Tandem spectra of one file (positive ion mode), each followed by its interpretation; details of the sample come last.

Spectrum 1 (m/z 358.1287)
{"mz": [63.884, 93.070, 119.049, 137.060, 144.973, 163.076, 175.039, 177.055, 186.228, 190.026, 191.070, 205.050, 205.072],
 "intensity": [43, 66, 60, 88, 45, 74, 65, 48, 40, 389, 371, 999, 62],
 "annotation": ["", "C7H9+", "C8H7O+", "C8H9O2+", "", "C10H11O2+", "C10H7O3+", "C10H9O3+", "", "C10H6O4+•", "C11H11O3+", "C11H9O4+", ""]}
Best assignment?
Tentative composition C19H20NO6+. Estimated probability 0.76. Eluted at 7.1 min.

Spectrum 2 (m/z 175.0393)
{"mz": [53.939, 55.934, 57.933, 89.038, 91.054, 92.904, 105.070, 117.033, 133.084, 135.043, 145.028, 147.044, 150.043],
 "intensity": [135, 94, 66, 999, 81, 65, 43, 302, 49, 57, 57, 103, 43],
 "annotation": ["", "", "", "C7H5+ loss of C3H2O3", "C7H7+ loss of C3O3", "", "", "C8H5O+ loss of C2H2O2", "", "", "C9H5O2+ loss of CH2O", "C9H7O2+ loss of CO", ""]}
Identity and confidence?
Composition C10H7O3+; not identified further. Possibly formed in the source. Estimated probability 1.00. Eluted at 7.1 min.

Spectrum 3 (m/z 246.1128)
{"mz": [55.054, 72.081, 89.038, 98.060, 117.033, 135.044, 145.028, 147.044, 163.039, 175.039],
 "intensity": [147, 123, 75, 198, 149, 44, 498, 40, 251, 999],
 "annotation": ["C4H7+", "C4H10N+", "C7H5+", "C5H8NO+", "C8H5O+", "C8H7O2+", "C9H5O2+", "C9H7O2+ loss of C5H9NO", "C9H7O3+ loss of C5H9N", "C10H7O3+ loss of C4H9N"]}
What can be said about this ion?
Composition C14H16NO3+; not identified further. Likely class: Benzodioxoles. Estimated probability 1.00. Eluted at 7.2 min.

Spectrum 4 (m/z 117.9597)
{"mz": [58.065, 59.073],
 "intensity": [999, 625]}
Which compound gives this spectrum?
Not annotated. Eluted at 7.3 min.

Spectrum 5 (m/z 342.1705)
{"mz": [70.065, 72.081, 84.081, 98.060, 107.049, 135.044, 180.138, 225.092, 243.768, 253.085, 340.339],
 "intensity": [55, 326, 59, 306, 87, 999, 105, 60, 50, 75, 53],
 "annotation": ["C4H8N+", "C4H10N+", "C5H10N+", "C5H8NO+", "C7H7O+", "C8H7O2+", "C11H18NO+", "C15H13O2+", "", "C16H13O3+ loss of C4H11NO", ""]}
Best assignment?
Composition C20H24NO4+; not identified further. Likely class: Benzodioxoles. Estimated probability 0.99. Eluted at 7.3 min.

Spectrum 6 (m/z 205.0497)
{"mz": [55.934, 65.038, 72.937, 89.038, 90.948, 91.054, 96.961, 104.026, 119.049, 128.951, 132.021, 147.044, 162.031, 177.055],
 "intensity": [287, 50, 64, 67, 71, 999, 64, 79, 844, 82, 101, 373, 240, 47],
 "annotation": ["", "C5H5+", "", "C7H5+", "", "C7H7+", "", "", "C8H7O+ loss of C3H2O3", "", "", "C9H7O2+ loss of C2H2O2", "C9H6O3+•", "C10H9O3+ loss of CO"]}
What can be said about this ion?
Composition C11H9O4+; not identified further. Possibly formed in the source. Estimated probability 1.00. Eluted at 7.3 min.

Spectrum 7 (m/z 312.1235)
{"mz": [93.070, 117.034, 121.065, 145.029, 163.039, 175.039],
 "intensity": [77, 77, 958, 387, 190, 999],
 "annotation": ["C7H9+", "C8H5O+", "C8H9O+", "C9H5O2+", "C9H7O3+", "C10H7O3+"]}
Best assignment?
Composition C18H18NO4+; not identified further. Estimated probability 1.00. Eluted at 7.4 min.

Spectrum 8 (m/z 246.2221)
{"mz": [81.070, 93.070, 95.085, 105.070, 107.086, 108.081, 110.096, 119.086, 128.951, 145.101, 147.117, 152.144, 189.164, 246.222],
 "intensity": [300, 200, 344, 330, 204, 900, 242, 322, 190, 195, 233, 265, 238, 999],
 "annotation": ["C6H9+", "C7H9+", "C7H11+", "C8H9+", "C8H11+", "C7H10N+", "C7H12N+", "C9H11+", "", "C11H13+", "C11H15+ loss of C6H13N", "C10H18N+ loss of C7H10", "C14H21+ loss of C3H7N", "precursor"]}
Best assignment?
Composition C17H28N+; not identified further. Estimated probability 0.99. Eluted at 7.4 min.

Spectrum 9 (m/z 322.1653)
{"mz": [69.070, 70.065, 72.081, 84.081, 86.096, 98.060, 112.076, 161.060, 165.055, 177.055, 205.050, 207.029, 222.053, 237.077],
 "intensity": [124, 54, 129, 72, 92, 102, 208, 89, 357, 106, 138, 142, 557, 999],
 "annotation": ["C5H9+", "C4H8N+", "C4H10N+", "C5H10N+", "C5H12N+", "C5H8NO+", "C6H10NO+", "C10H9O2+", "C9H9O3+", "C10H9O3+", "C11H9O4+", "C10H7O5+", "C11H10O5+•", "C12H13O5+ loss of C5H11N"]}
What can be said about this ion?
Composition C17H24NO5+; not identified further. Estimated probability 1.00. Eluted at 7.4 min.

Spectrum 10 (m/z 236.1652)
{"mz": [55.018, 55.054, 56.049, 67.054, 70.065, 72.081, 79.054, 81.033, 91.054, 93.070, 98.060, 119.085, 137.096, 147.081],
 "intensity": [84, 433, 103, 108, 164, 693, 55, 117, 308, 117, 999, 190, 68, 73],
 "annotation": ["C3H3O+", "C4H7+", "C3H6N+", "C5H7+", "C4H8N+", "C4H10N+", "C6H7+", "C5H5O+", "C7H7+", "C7H9+", "C5H8NO+", "C9H11+", "C9H13O+ loss of C5H9NO", "C10H11O+ loss of C4H11NO"]}
What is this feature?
Composition C14H22NO2+; not identified further. Estimated probability 0.99. Eluted at 7.4 min.

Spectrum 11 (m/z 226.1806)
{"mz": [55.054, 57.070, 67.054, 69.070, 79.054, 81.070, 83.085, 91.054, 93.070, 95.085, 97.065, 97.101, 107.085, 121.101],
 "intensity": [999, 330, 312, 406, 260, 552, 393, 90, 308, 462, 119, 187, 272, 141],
 "annotation": ["C4H7+", "C4H9+", "C5H7+", "C5H9+", "C6H7+", "C6H9+", "C6H11+", "C7H7+", "C7H9+", "C7H11+", "C6H9O+", "C7H13+", "C8H11+", "C9H13+"]}
What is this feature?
Composition C13H24NO2+; not identified further. Estimated probability 1.00. Eluted at 7.5 min.

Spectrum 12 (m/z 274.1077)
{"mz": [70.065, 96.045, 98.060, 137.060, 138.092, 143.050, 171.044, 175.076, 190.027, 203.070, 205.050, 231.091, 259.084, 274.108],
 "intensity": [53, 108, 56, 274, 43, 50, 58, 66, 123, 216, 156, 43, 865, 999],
 "annotation": ["C4H8N+", "C5H6NO+", "C5H8NO+", "C8H9O2+", "C8H12NO+", "C10H7O+", "C11H7O2+", "C11H11O2+ loss of C4H5NO2", "C10H6O4+•", "C12H11O3+ loss of C3H5NO", "C11H9O4+ loss of C4H7N", "", "C14H13NO4+•", "precursor"]}
What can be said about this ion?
Precursor ion composition C15H16NO4+; no structure assigned. Eluted at 7.6 min.

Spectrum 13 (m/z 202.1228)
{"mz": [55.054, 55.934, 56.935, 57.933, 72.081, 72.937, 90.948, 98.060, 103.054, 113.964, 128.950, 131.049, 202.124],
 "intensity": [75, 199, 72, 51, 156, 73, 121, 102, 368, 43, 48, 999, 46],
 "annotation": ["C4H7+", "", "", "", "C4H10N+", "", "", "C5H8NO+", "C8H7+ loss of C5H9NO", "", "", "C9H7O+ loss of C4H9N", "precursor"]}
Best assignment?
C13H16NO+; most likely C13H15NO as [M+H]+. No structure assigned. Estimated probability 0.93. Eluted at 7.7 min.
Possible structures for C13H15NO [M+H]+ (probability): 1-Cinnamoylpyrrolidine, O=C(C=Cc1ccccc1)N1CCCC1 (0.30) | none of these (0.70)

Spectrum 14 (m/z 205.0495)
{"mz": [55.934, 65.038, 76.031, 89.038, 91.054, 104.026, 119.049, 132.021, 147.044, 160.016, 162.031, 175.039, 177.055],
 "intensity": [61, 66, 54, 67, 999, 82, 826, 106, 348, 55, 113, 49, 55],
 "annotation": ["", "C5H5+", "", "C7H5+", "C7H7+", "", "C8H7O+ loss of C3H2O3", "", "C9H7O2+ loss of C2H2O2", "", "C9H6O3+•", "C10H7O3+ loss of CH2O", "C10H9O3+ loss of CO"]}
Best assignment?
Composition C11H9O4+; not identified further. Possibly formed in the source. Estimated probability 1.00. Eluted at 7.7 min.

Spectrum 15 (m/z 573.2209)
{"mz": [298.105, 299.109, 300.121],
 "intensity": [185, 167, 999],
 "annotation": ["C15H17NNaO4+", "C12H20NaO7+", "C15H19NNaO4+"]}
Which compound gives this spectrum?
C30H34N2NaO8+; most likely C15H17NO4 as [2M+Na]+. No structure assigned. Another ion of the same compound would help confirm this. Estimated probability 0.93. Eluted at 7.7 min.

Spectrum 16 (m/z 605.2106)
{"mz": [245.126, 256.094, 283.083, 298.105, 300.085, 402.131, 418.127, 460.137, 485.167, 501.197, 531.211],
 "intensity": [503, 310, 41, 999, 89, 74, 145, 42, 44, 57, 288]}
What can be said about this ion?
Unknown. Eluted at 7.8 min.

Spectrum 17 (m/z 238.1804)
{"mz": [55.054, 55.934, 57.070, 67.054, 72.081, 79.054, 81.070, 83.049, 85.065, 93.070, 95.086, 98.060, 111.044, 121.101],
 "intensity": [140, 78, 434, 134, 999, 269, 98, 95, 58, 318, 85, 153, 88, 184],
 "annotation": ["C4H7+", "", "C4H9+", "C5H7+", "C4H10N+", "C6H7+", "C6H9+", "C5H7O+", "C5H9O+", "C7H9+", "C7H11+", "C5H8NO+", "C6H7O2+", "C9H13+"]}
Best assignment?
Composition C14H24NO2+; not identified further. Estimated probability 0.99. Eluted at 8.0 min.

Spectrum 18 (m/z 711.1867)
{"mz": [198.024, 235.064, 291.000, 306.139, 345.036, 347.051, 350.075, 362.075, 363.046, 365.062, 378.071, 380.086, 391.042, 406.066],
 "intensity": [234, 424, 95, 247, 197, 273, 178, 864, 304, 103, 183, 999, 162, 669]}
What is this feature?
Unknown. Eluted at 8.0 min.

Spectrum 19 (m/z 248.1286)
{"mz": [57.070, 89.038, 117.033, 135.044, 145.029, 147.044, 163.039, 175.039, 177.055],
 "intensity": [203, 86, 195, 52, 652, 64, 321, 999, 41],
 "annotation": ["C4H9+", "C7H5+", "C8H5O+", "C8H7O2+", "C9H5O2+", "C9H7O2+", "C9H7O3+ loss of C5H11N", "C10H7O3+ loss of C4H11N", ""]}
Annotation?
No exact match. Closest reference: Ilepcimide, O=C(C=Cc1ccc2c(c1)OCO2)N1CCCCC1 ([M+H]+ 260.1281), shifted by -12.0000 (-C). Ion C14H18NO3+, neutral C14H17NO3. Eluted at 8.1 min.

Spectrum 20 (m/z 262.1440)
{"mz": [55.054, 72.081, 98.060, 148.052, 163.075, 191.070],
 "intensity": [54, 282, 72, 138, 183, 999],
 "annotation": ["C4H7+", "C4H10N+", "C5H8NO+", "C9H8O2+•", "C10H11O2+ loss of C5H9NO", "C11H11O3+ loss of C4H9N"]}
What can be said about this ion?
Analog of Piperlotine A (COc1ccc(C=CC(=O)N2CCCC2)cc1); mass difference +30.0106, +CH2O. Likely C15H19NO3, observed as [M+H]+. The formula is firmer than the structure. Eluted at 8.1 min.

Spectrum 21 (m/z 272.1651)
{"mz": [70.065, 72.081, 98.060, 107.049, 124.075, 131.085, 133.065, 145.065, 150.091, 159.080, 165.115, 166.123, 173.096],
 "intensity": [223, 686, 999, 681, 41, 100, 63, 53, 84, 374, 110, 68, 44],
 "annotation": ["C4H8N+", "C4H10N+", "C5H8NO+", "C7H7O+", "C7H10NO+", "C10H11+", "C9H9O+", "C10H9O+", "C9H12NO+", "C11H11O+", "C10H15NO+•", "C10H16NO+", "C12H13O+ loss of C5H9NO"]}
What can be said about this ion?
C17H22NO2+; most likely C17H21NO2 as [M+H]+. No structure assigned. Estimated probability 0.76. Eluted at 8.2 min.
Possible structures for C17H21NO2 [M+H]+ (probability): O=C(C=CC=CCCc1ccc(O)cc1)N1CCCC1 (in silico) (0.15) | none of these (0.85)

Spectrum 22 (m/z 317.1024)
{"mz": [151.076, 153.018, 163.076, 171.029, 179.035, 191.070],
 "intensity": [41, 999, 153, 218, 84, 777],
 "annotation": ["C9H11O2+", "C7H5O4+", "C10H11O2+", "C7H7O5+", "C9H7O4+", "C11H11O3+"]}
Annotation?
C17H17O6+; most likely C17H16O6 as [M+H]+. No structure assigned. Estimated probability 1.00. Eluted at 8.2 min.
Possible structures for C17H16O6 [M+H]+ (probability): COc1ccc(C=CC(=O)c2c(O)cc(O)cc2O)cc1OC (0.12) | 5,7-Dihydroxy-3',4'-dimethoxyflavanone, COc1ccc(C2CC(=O)c3c(O)cc(O)cc3O2)cc1OC (0.07) | none of these (0.81)

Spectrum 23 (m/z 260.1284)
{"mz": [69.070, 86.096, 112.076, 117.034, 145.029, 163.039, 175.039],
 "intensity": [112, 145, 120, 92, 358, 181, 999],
 "annotation": ["C5H9+", "C5H12N+", "C6H10NO+", "C8H5O+", "C9H5O2+", "C9H7O3+ caffeoyl acylium", "C10H7O3+ loss of C5H11N"]}
What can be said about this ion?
Putatively Ilepcimide (C15H17NO3, [M+H]+): O=C(C=Cc1ccc2c(c1)OCO2)N1CCCCC1. Eluted at 8.2 min.

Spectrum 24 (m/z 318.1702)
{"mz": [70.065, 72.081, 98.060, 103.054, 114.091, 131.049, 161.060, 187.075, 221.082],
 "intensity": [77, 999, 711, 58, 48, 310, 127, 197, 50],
 "annotation": ["C4H8N+", "C4H10N+", "C5H8NO+", "C8H7+", "C6H12NO+", "C9H7O+", "C10H9O2+", "C12H11O2+", "C12H13O4+ loss of C6H11N"]}
What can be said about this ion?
Composition C18H24NO4+; not identified further. Estimated probability 0.99. Eluted at 8.3 min.

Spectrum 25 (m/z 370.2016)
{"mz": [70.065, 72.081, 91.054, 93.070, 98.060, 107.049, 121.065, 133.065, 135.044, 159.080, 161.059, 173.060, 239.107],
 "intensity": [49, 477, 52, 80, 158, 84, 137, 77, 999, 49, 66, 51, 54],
 "annotation": ["C4H8N+", "C4H10N+", "C7H7+", "C7H9+", "C5H8NO+", "C7H7O+", "C8H9O+", "C9H9O+", "C8H7O2+", "C11H11O+", "C10H9O2+", "C11H9O2+", "C16H15O2+"]}
Identity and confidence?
Composition C22H28NO4+; not identified further. Estimated probability 1.00. Eluted at 8.4 min.

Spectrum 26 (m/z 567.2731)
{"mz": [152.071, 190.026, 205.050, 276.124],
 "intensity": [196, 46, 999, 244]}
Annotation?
Unassigned. Eluted at 8.5 min.

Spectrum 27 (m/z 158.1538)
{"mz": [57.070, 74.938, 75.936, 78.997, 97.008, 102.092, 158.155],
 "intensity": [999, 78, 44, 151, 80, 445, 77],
 "annotation": ["C4H9+", "", "", "", "", "C5H12NO+ loss of C4H8", "precursor"]}
What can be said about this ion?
C9H20NO+; most likely C9H19NO as [M+H]+. No structure assigned. Estimated probability 0.91. Eluted at 8.5 min.
Possible structures for C9H19NO [M+H]+ (probability): N,N-dibutylformamide, CCCCN(C=O)CCCC (0.36) | none of these (0.64)

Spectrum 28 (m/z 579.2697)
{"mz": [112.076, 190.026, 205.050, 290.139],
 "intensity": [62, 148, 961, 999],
 "annotation": ["C6H10NO+", "C10H6O4+•", "C11H9O4+", "C16H20NO4+"]}
Best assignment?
Composition C32H39N2O8+; not identified further. Estimated probability 0.99. Eluted at 8.5 min.

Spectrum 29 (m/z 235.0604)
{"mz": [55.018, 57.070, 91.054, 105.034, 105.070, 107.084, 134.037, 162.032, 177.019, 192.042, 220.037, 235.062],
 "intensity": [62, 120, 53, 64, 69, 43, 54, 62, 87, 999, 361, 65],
 "annotation": ["C3H3O+", "", "C7H7+", "C7H5O+", "C8H9+", "", "", "", "C9H5O4+ loss of C3H6O", "C10H8O4+•", "C11H8O5+•", "precursor"]}
Identity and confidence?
Composition C12H11O5+; not identified further. Estimated probability 0.99. Eluted at 8.6 min.

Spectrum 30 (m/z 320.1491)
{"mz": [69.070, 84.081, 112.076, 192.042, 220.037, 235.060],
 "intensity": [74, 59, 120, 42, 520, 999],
 "annotation": ["C5H9+", "C5H10N+", "C6H10NO+", "", "C11H8O5+•", "C12H11O5+ loss of C5H11N"]}
Identity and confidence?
C17H22NO5+; most likely C17H21NO5 as [M+H]+. No structure assigned. Estimated probability 0.89. Eluted at 8.6 min.

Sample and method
Species: Piper
MS platform: Orbitrap ID-X
Preparation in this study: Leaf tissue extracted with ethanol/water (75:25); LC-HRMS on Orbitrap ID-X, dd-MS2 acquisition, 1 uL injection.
Extract: ethanol/water 75:25
Material: leaf
Method: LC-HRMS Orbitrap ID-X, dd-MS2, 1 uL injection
Data set: Piper Plants LC-HRMS Screening
